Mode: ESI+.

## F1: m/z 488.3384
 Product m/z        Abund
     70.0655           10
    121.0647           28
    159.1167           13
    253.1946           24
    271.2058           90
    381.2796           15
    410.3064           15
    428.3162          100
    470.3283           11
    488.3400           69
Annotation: Ion formula C29H46NO5+; adduct and structure open. (p = 1.00). Retention 3.7 min.
Peak formulas, by exact mass: m/z 488.3400 precursor; m/z 470.3283 C29H44NO4+ (H2O lost); m/z 428.3162 C27H42NO3+ (C2H4O2 lost); m/z 410.3064 C27H40NO2+ (C2H6O3 lost); m/z 381.2796 C26H37O2+; m/z 271.2058 C19H27O+; m/z 253.1946 C19H25+; m/z 159.1167 C12H15+; m/z 121.0647 C8H9O+; m/z 70.0655 C4H8N+

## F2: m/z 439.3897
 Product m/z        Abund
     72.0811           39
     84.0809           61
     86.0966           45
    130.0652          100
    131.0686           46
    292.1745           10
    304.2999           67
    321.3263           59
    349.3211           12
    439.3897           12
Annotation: C26H51N2O3+; most likely C26H50N2O3 as [M+H]+. No structure assigned. (p = 0.74). Retention 3.7 min.
Peak formulas, by exact mass: m/z 439.3897 precursor; m/z 349.3211 C22H41N2O+ (C4H10O2 lost); m/z 321.3263 C21H41N2+; m/z 304.2999 C21H38N+; m/z 130.0652 C9H8N+; m/z 86.0966 C5H12N+; m/z 84.0809 C5H10N+; m/z 72.0811 C4H10N+

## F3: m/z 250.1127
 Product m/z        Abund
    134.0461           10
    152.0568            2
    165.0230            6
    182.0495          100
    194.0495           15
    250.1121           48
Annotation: C11H16N5S+; most likely C11H15N5S as [M+H]+. No structure assigned. Likely class: Imidazopyrimidines. (p = 0.97). Retention 3.7 min.
Peak formulas, by exact mass: m/z 250.1121 precursor; m/z 194.0495 C7H8N5S+ (C4H8 lost); m/z 182.0495 C6H8N5S+ (C5H8 lost); m/z 165.0230 C6H5N4S+ (C5H11N lost); m/z 134.0461 C5H4N5+
Structure candidates for C11H15N5S [M+H]+, most likely first: 0.18 N-(3-methylbut-2-enyl)-2-methylsulfanyl-7H-purin-6-amine, CSc1nc(NCC=C(C)C)c2[nH]cnc2n1; 0.82 other

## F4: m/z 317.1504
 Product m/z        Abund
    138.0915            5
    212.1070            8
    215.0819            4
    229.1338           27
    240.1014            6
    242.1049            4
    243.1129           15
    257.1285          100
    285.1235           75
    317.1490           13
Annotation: C17H21N2O4+; most likely C17H20N2O4 as [M+H]+. No structure assigned. (p = 0.82). Retention 3.7 min.
Peak formulas, by exact mass: m/z 317.1490 precursor; m/z 285.1235 C16H17N2O3+ (CH4O lost); m/z 257.1285 C15H17N2O2+ (C2H4O2 lost); m/z 243.1129 C14H15N2O2+ (C3H6O2 lost); m/z 240.1014 C15H14NO2+ (C2H7NO2 lost); m/z 229.1338 C14H17N2O+ (C3H4O3 lost); m/z 215.0819 C12H11N2O2+; m/z 212.1070 C14H14NO+; m/z 138.0915 C8H12NO+

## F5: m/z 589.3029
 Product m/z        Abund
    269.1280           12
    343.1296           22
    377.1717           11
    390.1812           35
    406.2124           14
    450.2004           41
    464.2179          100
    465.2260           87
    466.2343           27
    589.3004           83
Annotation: C33H41N4O6+; most likely C33H40N4O6 as [M+H]+. No structure assigned. Likely class: Tetrapyrroles and derivatives. (p = 0.93). Retention 3.7 min.
Peak formulas, by exact mass: m/z 589.3004 precursor; m/z 466.2343 C26H32N3O5+; m/z 464.2179 C26H30N3O5+; m/z 406.2124 C24H28N3O3+; m/z 390.1812 C23H24N3O3+; m/z 377.1717 C19H25N2O6+; m/z 343.1296 C18H19N2O5+; m/z 269.1280 C16H17N2O2+
Structure candidates for C33H40N4O6 [M+H]+, most likely first: 0.14 CCC1=C(C)C(=CC2=NC(=Cc3[nH]c(CC4NC(=O)C(C)=C4CC)c(C)c3CCC(=O)O)C(CCC(=O)O)=C2C)NC1=O (in silico); 0.86 other

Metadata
Organisms in the study include: Homo sapiens, Solanum lycopersicum
MS platform: Q Exactive
Study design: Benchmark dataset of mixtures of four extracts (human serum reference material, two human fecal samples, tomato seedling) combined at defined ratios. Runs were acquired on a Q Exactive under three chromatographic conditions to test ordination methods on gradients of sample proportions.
Sample metadata: method: C18-polar chromatography, positive mode, Q Exactive; extract: 70/30 methanol/water, SPE; group: mixture percent fecal 1_fecal 2_tomato_serum: 50_50_0_0; material: mixture of extracts
Study: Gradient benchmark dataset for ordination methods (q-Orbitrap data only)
